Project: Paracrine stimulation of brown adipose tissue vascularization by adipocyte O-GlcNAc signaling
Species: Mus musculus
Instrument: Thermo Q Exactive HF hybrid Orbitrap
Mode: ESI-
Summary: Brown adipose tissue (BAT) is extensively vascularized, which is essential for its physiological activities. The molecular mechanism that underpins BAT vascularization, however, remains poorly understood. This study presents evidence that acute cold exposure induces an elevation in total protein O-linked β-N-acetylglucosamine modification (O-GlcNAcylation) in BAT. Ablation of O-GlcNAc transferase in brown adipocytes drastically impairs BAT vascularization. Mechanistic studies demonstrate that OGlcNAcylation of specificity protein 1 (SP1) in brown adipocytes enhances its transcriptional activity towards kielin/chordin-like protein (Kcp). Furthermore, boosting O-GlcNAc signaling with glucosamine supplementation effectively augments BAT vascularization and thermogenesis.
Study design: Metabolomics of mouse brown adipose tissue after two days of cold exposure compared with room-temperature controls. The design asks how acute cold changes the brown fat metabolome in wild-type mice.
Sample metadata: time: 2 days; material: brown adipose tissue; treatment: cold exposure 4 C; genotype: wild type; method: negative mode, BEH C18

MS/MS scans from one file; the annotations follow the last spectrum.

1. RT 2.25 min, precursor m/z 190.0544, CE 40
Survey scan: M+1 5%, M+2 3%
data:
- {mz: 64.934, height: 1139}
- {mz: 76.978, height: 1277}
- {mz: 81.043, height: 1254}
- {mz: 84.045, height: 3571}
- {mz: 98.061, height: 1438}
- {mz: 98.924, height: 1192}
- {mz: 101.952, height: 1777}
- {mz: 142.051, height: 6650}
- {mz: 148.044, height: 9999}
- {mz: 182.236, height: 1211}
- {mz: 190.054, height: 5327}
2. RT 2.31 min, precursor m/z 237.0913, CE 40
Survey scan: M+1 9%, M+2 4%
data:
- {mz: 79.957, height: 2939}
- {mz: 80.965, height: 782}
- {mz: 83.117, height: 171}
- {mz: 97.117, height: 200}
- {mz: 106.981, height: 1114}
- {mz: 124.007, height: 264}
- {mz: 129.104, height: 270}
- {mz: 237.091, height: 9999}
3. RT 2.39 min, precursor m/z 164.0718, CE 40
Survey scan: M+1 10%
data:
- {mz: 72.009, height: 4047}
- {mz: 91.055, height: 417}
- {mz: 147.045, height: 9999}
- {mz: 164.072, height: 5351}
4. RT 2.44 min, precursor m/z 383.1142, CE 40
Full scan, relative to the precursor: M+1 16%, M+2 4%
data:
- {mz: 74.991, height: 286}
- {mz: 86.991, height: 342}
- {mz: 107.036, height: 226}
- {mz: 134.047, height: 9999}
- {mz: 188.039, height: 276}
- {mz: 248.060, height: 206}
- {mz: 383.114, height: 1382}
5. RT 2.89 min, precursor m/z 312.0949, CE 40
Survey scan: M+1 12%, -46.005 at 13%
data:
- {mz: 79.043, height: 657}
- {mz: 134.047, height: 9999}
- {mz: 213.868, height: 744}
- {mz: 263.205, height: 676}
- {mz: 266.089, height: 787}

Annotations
1 (190.0544): [M-H]- of C7H13NO3S: N-acetyl-dl-methionine, CSCCC(NC(C)=O)C(=O)O. Likely class: Carboxylic acids and derivatives. Estimated probability 0.90.
Annotated peaks: 84.045: C4H6NO-; 98.061: C5H8NO- loss of C2H4O2S; 142.051: C6H8NO3- loss of CH4S; 148.044: C5H10NO2S- loss of C2H2O; 190.054: precursor
Candidates for C7H13NO3S [M-H]-, with the chance of each: N-acetyl-dl-methionine, CSCCC(NC(C)=O)C(=O)O, p=90%; other, p=10%
2 (237.0913): C8H17N2O4S-; most likely C8H18N2O4S as [M-H]-. No structure assigned. Likely class: Carboxylic acids and derivatives. Estimated probability 0.98.
Annotated peaks: 80.965: HO3S-; 106.981: C2H3O3S-; 124.007: C2H6NO3S-; 129.104: C6H13N2O-; 237.091: precursor
3 (164.0718): [M-H]- of C9H11NO2: Phenylalanine, NC(Cc1ccccc1)C(=O)O. Likely class: Carboxylic acids and derivatives.
Annotated peaks: 72.009: C2H2NO2- loss of C7H8; 91.055: C7H7- from *Cc1ccccc1; 147.045: C9H7O2- loss of NH3; 164.072: precursor
Candidates for C9H11NO2 [M-H]-, with the chance of each: Phenylalanine, NC(Cc1ccccc1)C(=O)O, p=97%; other, p=3%
4 (383.1142): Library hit: S-adenosylhomocysteine; C14H20N6O5S; [M-H]-; c1nc2c(N)ncnc2n1C1OC(CSCCC(N)C(=O)O)C(O)C1O. (5-deoxyribonucleosides).
Annotated peaks: 74.991: C2H3OS-; 86.991: C3H3OS-; 107.036: C4H3N4-; 134.047: C5H4N5- deprotonated adenine; 188.039: C7H10NO3S-; 248.060: C9H14NO5S- from *C1OC(CSCCC(N)C(=O)O)C(O)C1O; 383.114: precursor
5 (312.0949): Composition C11H14N5O6-; not identified further.
Annotated peaks: 134.047: C5H4N5-; 266.089: C10H12N5O4- loss of CH2O2
